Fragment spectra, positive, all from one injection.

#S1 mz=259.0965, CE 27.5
strong (>30%): 97.0654 [C6H9O+] 107.0496 [C7H7O+] 141.0701 [C11H9+] 160.0523 [C10H8O2+•] 161.0600 [C10H9O2+ (loss of C5H6O2)] 169.0650 [C12H9O+ (loss of C3H6O3)] 189.0908 [C12H13O2+ (loss of C3H2O2)] 200.0472 [C12H8O3+•] 215.0703 [C13H11O3+ (loss of C2H4O)] 259.0954 [precursor]
medium (5-30%): 91.0548 [C7H7+] 163.0388 [C9H7O3+ (loss of C6H8O)] 187.0744 197.0598 [C13H9O2+ (loss of C2H6O2)]
What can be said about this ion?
Composition C15H15O4+; not identified further. Confidence 0.99.

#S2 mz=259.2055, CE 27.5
strong (>30%): 91.0548 [C7H7+] 105.0702 [C8H9+] 117.0701 [C9H9+] 119.0858 [C9H11+] 131.0856 [C10H11+] 133.1013 [C10H13+] 145.1012 [C11H13+] 147.1167 [C11H15+] 159.1169 [C12H15+] 171.1167 [C13H15+ (loss of C5H12O)] 173.1326 [C13H17+ (loss of C5H10O)] 187.1482 [C14H19+ (loss of C4H8O)] 241.1952 [C18H25+ (loss of H2O)] 259.2056 [precursor]
Identity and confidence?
Composition C18H27O+; not identified further. Class: Fatty Acyls. Confidence 1.00.

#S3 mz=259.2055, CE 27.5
strong (>30%): 91.0548 [C7H7+] 105.0702 [C8H9+] 117.0701 [C9H9+] 119.0858 [C9H11+] 131.0856 [C10H11+] 133.1013 [C10H13+] 145.1012 [C11H13+] 147.1167 [C11H15+] 159.1169 [C12H15+] 171.1167 [C13H15+ (loss of C5H12O)] 173.1326 [C13H17+ (loss of C5H10O)] 187.1482 [C14H19+ (loss of C4H8O)] 241.1952 [C18H25+ (loss of H2O)] 259.2056 [precursor]
Identity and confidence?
Composition C18H27O+; not identified further. Class: Fatty Acyls. Confidence 1.00.

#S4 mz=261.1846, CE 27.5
strong (>30%): 91.0548 [C7H7+] 105.0703 [C8H9+] 119.0858 [C9H11+] 133.1013 [C10H13+] 145.1012 [C11H13+] 261.1850 [precursor]
medium (5-30%): 67.0550 [C5H7+] 69.0707 [C5H9+] 79.0549 [C6H7+] 81.0705 [C6H9+] 93.0704 [C7H9+] 95.0860 [C7H11+] 131.0857 [C10H11+] 147.1169 [C11H15+]
Identity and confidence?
Composition C17H25O2+; not identified further. Confidence 0.99.

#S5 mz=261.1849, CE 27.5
strong (>30%): 91.0548 [C7H7+] 105.0703 [C8H9+] 119.0858 [C9H11+] 133.1013 [C10H13+] 145.1012 [C11H13+] 261.1849 [precursor]
medium (5-30%): 55.0551 [C4H7+] 69.0706 [C5H9+] 79.0549 [C6H7+] 81.0705 [C6H9+] 93.0704 [C7H9+] 117.0702 [C9H9+] 131.0856 [C10H11+] 147.1168 [C11H15+]
Annotation?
Composition C17H25O2+; not identified further. Confidence 0.99.

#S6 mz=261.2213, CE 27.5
strong (>30%): 67.0549 [C5H7+] 79.0550 [C6H7+] 81.0706 [C6H9+] 91.0546 [C7H7+] 93.0704 [C7H9+] 95.0861 [C7H11+] 107.0859 [C8H11+] 121.1012 [C9H13+] 131.0855 [C10H11+] 145.1009 [C11H13+] 243.2106 [C18H27+ (loss of H2O)] 261.2212 [precursor]
medium (5-30%): 135.1167 [C10H15+] 161.1325 [C12H17+]
Best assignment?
Composition C18H29O+; not identified further. Confidence 1.00.

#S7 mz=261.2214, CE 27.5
strong (>30%): 67.0551 [C5H7+] 79.0549 [C6H7+] 81.0706 [C6H9+] 91.0549 [C7H7+] 93.0705 [C7H9+] 95.0861 [C7H11+] 107.0860 [C8H11+] 121.1015 [C9H13+] 135.1170 [C10H15+] 243.2106 [C18H27+ (loss of H2O)] 261.2216 [precursor]
medium (5-30%): 105.0703 [C8H9+] 149.1326 [C11H17+] 163.1485 [C12H19+ (loss of C6H10O)]
Best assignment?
Composition C18H29O+; not identified further. Confidence 1.00.

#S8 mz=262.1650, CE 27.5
strong (>30%): 85.0290 [C4H5O2+] 262.1651 [precursor]
medium (5-30%): 59.0500 [C3H7O+] 60.0816 [C3H10N+] 145.0495 [C6H9O4+]
weak (<5%): 144.1017 185.0807
Best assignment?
[M+H]+ of CAR 5:0;O, C12H23NO5 (rule-based lipid annotation).

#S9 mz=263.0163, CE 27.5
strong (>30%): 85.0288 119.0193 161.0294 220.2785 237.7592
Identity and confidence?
Unknown.

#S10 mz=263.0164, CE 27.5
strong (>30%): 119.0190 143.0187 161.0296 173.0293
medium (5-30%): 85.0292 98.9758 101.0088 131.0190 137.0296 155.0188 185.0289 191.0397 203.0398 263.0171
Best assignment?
No confident match or formula.

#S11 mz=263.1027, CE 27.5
strong (>30%): 120.0811 [C8H10N+] 130.0653 [C9H8N+] 157.0761 [C10H9N2+] 158.0602 [C10H8NO+] 175.0868 [C10H11N2O+ (loss of C3H4O3)]
medium (5-30%): 70.0660 [C4H8N+] 116.0709 [C5H10NO2+] 132.0445 [C8H6NO+] 203.0817 [C11H11N2O2+ (loss of C2H4O2)] 217.0975 [C12H13N2O2+ (loss of CH2O2)] 221.0921 [C11H13N2O3+ (loss of C2H2O)] 245.0927 [C13H13N2O3+ (loss of H2O)]
weak (<5%): 103.0546 [C8H7+] 199.0867
What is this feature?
Likely formula C13H14N2O4 ([M+H]+, ion C13H15N2O4+). Class: Indoles and derivatives. Confidence 0.97.
Candidates for C13H14N2O4 [M+H]+, with the chance of each: CC(=O)N1C(C(=O)O)CC2(O)c3ccccc3NC12 0.40 | 2-acetamido-3-(2-oxo-1,3-dihydroindol-3-yl)propanoic acid, CC(=O)NC(CC1C(=O)Nc2ccccc21)C(=O)O 0.16 | not listed 0.44

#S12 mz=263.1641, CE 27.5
strong (>30%): 79.0549 [C6H7+] 91.0547 [C7H7+] 107.0859 [C8H11+] 109.0652 [C7H9O+] 135.0805 [C9H11O+] 263.1638 [precursor]
medium (5-30%): 55.0187 [C3H3O+] 57.0344 [C3H5O+] 67.0551 [C5H7+] 81.0705 [C6H9+] 93.0704 [C7H9+] 105.0703 [C8H9+] 131.0856 [C10H11+] 149.0963 [C10H13O+]
Best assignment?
Composition C16H23O3+; not identified further. Confidence 1.00.

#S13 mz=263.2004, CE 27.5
strong (>30%): 67.0550 [C5H7+] 79.0549 [C6H7+] 81.0705 [C6H9+] 91.0548 [C7H7+] 93.0704 [C7H9+] 95.0860 [C7H11+] 107.0860 [C8H11+] 121.1014 [C9H13+] 135.1168 [C10H15+] 263.2004 [precursor]
medium (5-30%): 55.0551 [C4H7+] 105.0703 [C8H9+] 109.1014 [C8H13+] 119.0857 [C9H11+]
Annotation?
Composition C17H27O2+; not identified further. Confidence 1.00.

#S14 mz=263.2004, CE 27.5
strong (>30%): 67.0550 [C5H7+] 79.0549 [C6H7+] 81.0705 [C6H9+] 91.0547 [C7H7+] 93.0704 [C7H9+] 95.0860 [C7H11+] 107.0859 [C8H11+] 121.1013 [C9H13+] 135.1168 [C10H15+] 263.2007 [precursor]
medium (5-30%): 55.0551 [C4H7+] 105.0703 [C8H9+] 109.1015 [C8H13+] 119.0857 [C9H11+]
Identity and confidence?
Composition C17H27O2+; not identified further. Class: Fatty Acyls. Confidence 1.00.

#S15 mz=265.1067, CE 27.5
strong (>30%): 115.0546 [C9H7+] 117.0701 [C9H9+] 145.0648 [C10H9O+] 173.0598 [C11H9O2+ (loss of C3H8O3)] 190.0625 [C11H10O3+•] 205.0860 [C12H13O3+ (loss of C2H4O2)] 217.0861 [C13H13O3+ (loss of CH4O2)]
medium (5-30%): 81.0341 [C5H5O+] 131.0855 [C10H11+] 155.0603 156.0568 [C11H8O+•] 159.0806 [C11H11O+] 187.0756 [C12H11O2+ (loss of C2H6O3)] 203.0700 [C12H11O3+ (loss of C2H6O2)]
What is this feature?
Composition C14H17O5+; not identified further. Confidence 1.00.

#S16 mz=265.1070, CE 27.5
strong (>30%): 115.0546 [C9H7+] 117.0702 [C9H9+] 145.0648 [C10H9O+] 173.0599 [C11H9O2+ (loss of C3H8O3)] 190.0625 [C11H10O3+•] 205.0859 [C12H13O3+ (loss of C2H4O2)] 217.0858 [C13H13O3+ (loss of CH4O2)]
medium (5-30%): 67.0552 [C5H7+] 69.9876 81.0703 [C6H9+] 91.0547 [C7H7+] 93.0705 [C7H9+] 95.0861 [C7H11+] 203.0700 [C12H11O3+ (loss of C2H6O2)]
What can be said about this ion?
Composition C14H17O5+; not identified further. Confidence 1.00.

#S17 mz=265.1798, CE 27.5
strong (>30%): 67.0551 [C5H7+] 81.0706 [C6H9+] 109.0652 [C7H9O+] 265.1797 [precursor]
medium (5-30%): 55.0551 [C4H7+] 57.0344 [C3H5O+] 79.0550 [C6H7+] 91.0548 [C7H7+] 93.0704 [C7H9+] 95.0497 [C6H7O+] 95.0861 [C7H11+] 105.0704 [C8H9+] 109.1016 [C8H13+] 123.0808 [C8H11O+]
Best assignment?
Composition C16H25O3+; not identified further. Confidence 1.00.

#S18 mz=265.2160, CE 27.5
strong (>30%): 67.0550 [C5H7+] 81.0705 [C6H9+] 95.0860 [C7H11+] 109.1015 [C8H13+]
medium (5-30%): 55.0551 [C4H7+] 69.0707 [C5H9+] 79.0549 [C6H7+] 93.0704 [C7H9+] 107.0859 [C8H11+] 121.1013 [C9H13+] 123.1170 [C9H15+] 265.2163 [precursor]
weak (<5%): 137.1325 [C10H17+] 261.1009
What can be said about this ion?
Composition C17H29O2+; not identified further. Class: Fatty Acyls. Confidence 1.00.

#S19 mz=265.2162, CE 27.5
strong (>30%): 67.0550 [C5H7+] 81.0705 [C6H9+] 95.0860 [C7H11+] 109.1015 [C8H13+]
medium (5-30%): 55.0551 [C4H7+] 57.0707 [C4H9+] 69.0706 [C5H9+] 79.0549 [C6H7+] 83.0861 [C6H11+] 93.0704 [C7H9+] 107.0860 [C8H11+] 121.1014 [C9H13+] 123.1170 [C9H15+] 265.2162 [precursor]
Best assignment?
Composition C17H29O2+; not identified further. Confidence 1.00.

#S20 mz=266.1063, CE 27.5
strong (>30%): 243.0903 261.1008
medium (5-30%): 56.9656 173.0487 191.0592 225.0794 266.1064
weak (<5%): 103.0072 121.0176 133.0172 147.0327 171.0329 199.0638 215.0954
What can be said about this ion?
No annotation.

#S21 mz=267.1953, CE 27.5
strong (>30%): 55.0551 [C4H7+] 67.0550 [C5H7+] 69.0707 [C5H9+] 79.0549 [C6H7+] 81.0705 [C6H9+] 83.0498 [C5H7O+] 91.0547 [C7H7+] 93.0704 [C7H9+] 95.0860 [C7H11+] 105.0703 [C8H9+] 109.0651 [C7H9O+] 119.0857 [C9H11+] 137.0597 [C8H9O2+]
medium (5-30%): 133.1013 [C10H13+]
What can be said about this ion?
Composition C16H27O3+; not identified further. Confidence 1.00.

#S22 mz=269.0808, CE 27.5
strong (>30%): 67.0550 [C5H7+] 81.0705 91.0548 [C7H7+] 167.0340 [C8H7O4+] 269.0808 [precursor]
medium (5-30%): 65.0394 [C5H5+] 79.0549 [C6H7+] 93.0704 95.0861 107.0861 149.0233 [C8H5O3+] 191.0339 [C10H7O4+ (loss of C6H6)] 209.0444 251.0707 [C16H11O3+ (loss of H2O)]
Annotation?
Composition C16H13O4+; not identified further. Confidence 0.98.

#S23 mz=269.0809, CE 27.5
strong (>30%): 167.0339 [C8H7O4+]
medium (5-30%): 65.0394 [C5H5+] 131.0128 149.0233 [C8H5O3+]
weak (<5%): 93.0340 [C6H5O+] 121.0286 [C7H5O2+] 269.0807 [precursor]
Which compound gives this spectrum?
Composition C16H13O4+; not identified further. Confidence 1.00.

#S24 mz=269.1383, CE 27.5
strong (>30%): 79.0549 [C6H7+] 81.0706 [C6H9+] 107.0496 [C7H7O+] 187.1119 [C13H15O+ (loss of CH6O4)] 195.1017 [C11H15O3+ (loss of C3H6O2)] 233.1174 [C14H17O3+ (loss of 2 H2O)] 251.1278 [C14H19O4+ (loss of H2O)]
medium (5-30%): 67.0551 [C5H7+] 91.0547 [C7H7+] 93.0704 [C7H9+] 105.0704 [C8H9+] 135.0806 [C9H11O+] 163.0755 [C10H11O2+] 167.0706 [C9H11O3+]
What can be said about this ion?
Composition C14H21O5+; not identified further. Confidence 1.00.

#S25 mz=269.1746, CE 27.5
strong (>30%): 67.0550 [C5H7+] 69.0707 [C5H9+] 79.0549 [C6H7+] 81.0705 [C6H9+] 91.0547 [C7H7+] 93.0704 [C7H9+] 95.0860 [C7H11+] 107.0858 [C8H11+] 149.1325 [C11H17+] 167.0339
medium (5-30%): 55.0551 [C4H7+] 57.0343 [C3H5O+] 83.0861 [C6H11+] 269.1744 [precursor]
Which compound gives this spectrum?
Composition C15H25O4+; not identified further. Confidence 1.00.

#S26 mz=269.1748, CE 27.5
strong (>30%): 57.0344 [C3H5O+] 67.0551 [C5H7+] 79.0549 [C6H7+] 81.0706 [C6H9+] 91.0547 [C7H7+] 93.0704 [C7H9+] 149.1326 [C11H17+] 269.1747 [precursor]
medium (5-30%): 55.0552 [C4H7+] 69.0707 [C5H9+] 95.0861 [C7H11+] 107.0859 [C8H11+] 121.1014 [C9H13+] 159.1170 [C12H15+]
Best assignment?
Composition C15H25O4+; not identified further. Confidence 1.00.

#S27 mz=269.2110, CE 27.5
strong (>30%): 67.0550 [C5H7+] 79.0549 [C6H7+] 81.0705 [C6H9+] 91.0548 [C7H7+] 93.0704 [C7H9+] 95.0860 [C7H11+] 167.0340
medium (5-30%): 55.0551 [C4H7+] 69.0707 [C5H9+] 107.0860 [C8H11+] 121.1014 [C9H13+] 149.0234 149.1327 [C11H17+] 209.0443
Best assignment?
Composition C16H29O3+; not identified further. Confidence 0.99.

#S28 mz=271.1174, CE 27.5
strong (>30%): 73.0292 [C3H5O2+] 125.0599 [C7H9O2+] 151.0391 [C8H7O3+]
medium (5-30%): 70.0658 72.0815 110.0366 111.0443 [C6H7O2+] 141.0543 [C7H9O3+] 151.0746 [C9H11O2+] 179.0703 [C10H11O3+ (loss of C3H8O3)] 197.0810 [C10H13O4+ (loss of C3H6O2)] 271.1191 [precursor]
weak (<5%): 91.0549 [C7H7+] 95.0498 [C6H7O+]
Annotation?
Likely formula C13H18O6 ([M+H]+, ion C13H19O6+). Class: Organooxygen compounds. Confidence 0.97.
Candidates for C13H18O6 [M+H]+, with the chance of each: COc1cc(C(=O)CCOCC(O)CO)ccc1O (in silico) 0.18 | not listed 0.82

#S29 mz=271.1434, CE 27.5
strong (>30%): 226.1225 [C15H16NO+ (loss of CH3NO)] 228.1254 [C14H16N2O+•] 256.1202 [C15H16N2O2+•] 271.1441 [precursor]
medium (5-30%): 108.0810 [C7H10N+] 159.0804 [C11H11O+] 197.0832 [C13H11NO+•] 198.1277 [C14H16N+ (loss of C2H3NO2)] 199.0864 [C12H11N2O+ (loss of C4H8O)] 211.0989 [C14H13NO+•] 213.1019 [C13H13N2O+ (loss of C3H6O)] 227.1176 [C14H15N2O+ (loss of C2H4O)] 243.1495 [C15H19N2O+ (loss of CO)] 255.1124 [C15H15N2O2+ (loss of CH4)]
Identity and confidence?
Likely formula C16H18N2O2 ([M+H]+, ion C16H19N2O2+). Confidence 0.90.

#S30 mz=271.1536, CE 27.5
strong (>30%): 71.0499 [C4H7O+] 79.0548 [C6H7+] 81.0705 [C6H9+] 91.0548 [C7H7+] 93.0703 [C7H9+] 95.0860 [C7H11+] 105.0702 [C8H9+] 107.0856 [C8H11+] 109.0652 [C7H9O+] 121.0650 [C8H9O+] 147.1168 [C11H15+] 165.0697 217.1223 [C14H17O2+ (loss of 3 H2O)] 235.1322
Best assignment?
Composition C14H23O5+; not identified further. Confidence 0.99.

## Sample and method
Species named by the depositors: Morus alba
Acquired on: Q Exactive
Dataset: Reference metabolome of Morus alba, several tissues, redundant spectra removed
